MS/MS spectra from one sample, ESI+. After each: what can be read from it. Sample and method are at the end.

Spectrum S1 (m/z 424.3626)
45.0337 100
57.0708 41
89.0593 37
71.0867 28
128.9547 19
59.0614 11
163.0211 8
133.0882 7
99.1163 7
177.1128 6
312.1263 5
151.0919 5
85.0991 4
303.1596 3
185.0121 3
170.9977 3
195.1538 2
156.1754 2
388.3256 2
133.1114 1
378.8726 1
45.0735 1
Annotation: Fragments: 71.0867 C5H11+, 57.0708 C4H9+, 45.0337 C2H5O+. Laureth-5, CCCCCCCCCCCCOCCOCCOCCOCCOCCO or a close isomer (C22H46O6, [M+NH4]+). Likely class: Organooxygen compounds. (p = 0.94). Eluted at 4.1 min.
Possible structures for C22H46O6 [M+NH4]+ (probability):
- Laureth-5, CCCCCCCCCCCCOCCOCCOCCOCCOCCO (0.37)
- none of these (0.63)

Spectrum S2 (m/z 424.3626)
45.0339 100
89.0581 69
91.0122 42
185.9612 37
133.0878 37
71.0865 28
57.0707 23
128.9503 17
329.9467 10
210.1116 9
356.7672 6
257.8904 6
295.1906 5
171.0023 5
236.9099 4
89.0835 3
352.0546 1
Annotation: Fragment formulas: 71.0865 C5H11+, 57.0707 C4H9+, 45.0339 C2H5O+. Ion formula C22H50NO6+; adduct and structure open. Likely class: Organooxygen compounds. (p = 0.99). Eluted at 4.1 min.

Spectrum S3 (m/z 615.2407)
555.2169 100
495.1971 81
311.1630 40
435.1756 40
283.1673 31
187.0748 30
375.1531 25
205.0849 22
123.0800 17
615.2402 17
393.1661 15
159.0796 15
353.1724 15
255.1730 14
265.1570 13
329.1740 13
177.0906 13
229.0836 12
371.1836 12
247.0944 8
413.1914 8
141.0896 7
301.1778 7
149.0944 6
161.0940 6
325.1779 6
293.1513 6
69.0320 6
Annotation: Fragments: 555.2169 C28H36NaO10+, 435.1756 C24H28NaO6+. Ion C30H40NaO12+, likely [M+Na]+ of C30H40O12; structure open. (p = 0.99). Eluted at 4.6 min.
Possible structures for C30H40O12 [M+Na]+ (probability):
- Esulatin B, C=C1C(OC(C)=O)CC(=O)C(C)(C)C=CC(C)C(=O)C2(OC(C)=O)CC(C)(OC(C)=O)C(OC(C)=O)C2C1OC(C)=O (0.10)
- C=C1C(OC(C)=O)C(OC(C)=O)C(=O)C(C)(C)C=CC(C)C(=O)C2(OC(C)=O)CC(C)C(OC(C)=O)C2C1OC(C)=O (0.04)
- none of these (0.86)

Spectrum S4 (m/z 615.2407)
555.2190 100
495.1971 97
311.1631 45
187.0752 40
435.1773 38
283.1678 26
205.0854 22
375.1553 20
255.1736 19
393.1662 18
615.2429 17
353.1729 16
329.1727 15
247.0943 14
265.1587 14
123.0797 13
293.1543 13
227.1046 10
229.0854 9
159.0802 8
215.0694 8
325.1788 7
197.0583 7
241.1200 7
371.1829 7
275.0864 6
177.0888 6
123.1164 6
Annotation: Peaks explained: 435.1773 C24H28NaO6+, 375.1553 C22H24NaO4+, 293.1543 C20H21O2+, 187.0752 C12H11O2+, 159.0802 C11H11O+, 123.0797 C8H11O+. Ion C30H40NaO12+, likely [M+Na]+ of C30H40O12; structure open. (p = 0.98). Eluted at 4.6 min.
Possible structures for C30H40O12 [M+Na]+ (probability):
- Esulatin B, C=C1C(OC(C)=O)CC(=O)C(C)(C)C=CC(C)C(=O)C2(OC(C)=O)CC(C)(OC(C)=O)C(OC(C)=O)C2C1OC(C)=O (0.10)
- C=C1C(OC(C)=O)C(OC(C)=O)C(=O)C(C)(C)C=CC(C)C(=O)C2(OC(C)=O)CC(C)C(OC(C)=O)C2C1OC(C)=O (0.04)
- none of these (0.86)

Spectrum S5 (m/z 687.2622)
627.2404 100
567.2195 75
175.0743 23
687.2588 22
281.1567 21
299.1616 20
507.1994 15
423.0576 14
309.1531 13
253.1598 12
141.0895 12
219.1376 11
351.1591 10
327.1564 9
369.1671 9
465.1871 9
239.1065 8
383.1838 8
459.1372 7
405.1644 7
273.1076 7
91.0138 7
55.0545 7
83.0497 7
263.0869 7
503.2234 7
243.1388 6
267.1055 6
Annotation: Assigned ions: 507.1994 C27H32NaO8+, 309.1531 C13H25O8+, 281.1567 C12H25O7+, 253.1598 C18H21O+. Ion C33H44NaO14+, likely [M+Na]+ of C33H44O14; structure open. (p = 0.91). Eluted at 4.2 min.

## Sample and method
Species: Euphorbia amygdaloides ssp semiperfoliata
Preparation in this study: Plant extract and fractions analysed by supercritical fluid chromatography (CO2 with ethanol) on an Agilent 6540 QTOF.
Study design: Supercritical fluid chromatography MS/MS of an extract and fractions from the plant Euphorbia amygdaloides ssp semiperfoliata collected in Corsica. The data characterise diterpene content of the extract and its fractions.
This injection: method: SFC-QTOF MS/MS, Agilent 6540, CO2 with ethanol
Dataset: SFC-MS/MS of extract and fractions from Euphorbia amygdaloides ssp semiperfoliata (Euphorbiaceae, plant)
Accession: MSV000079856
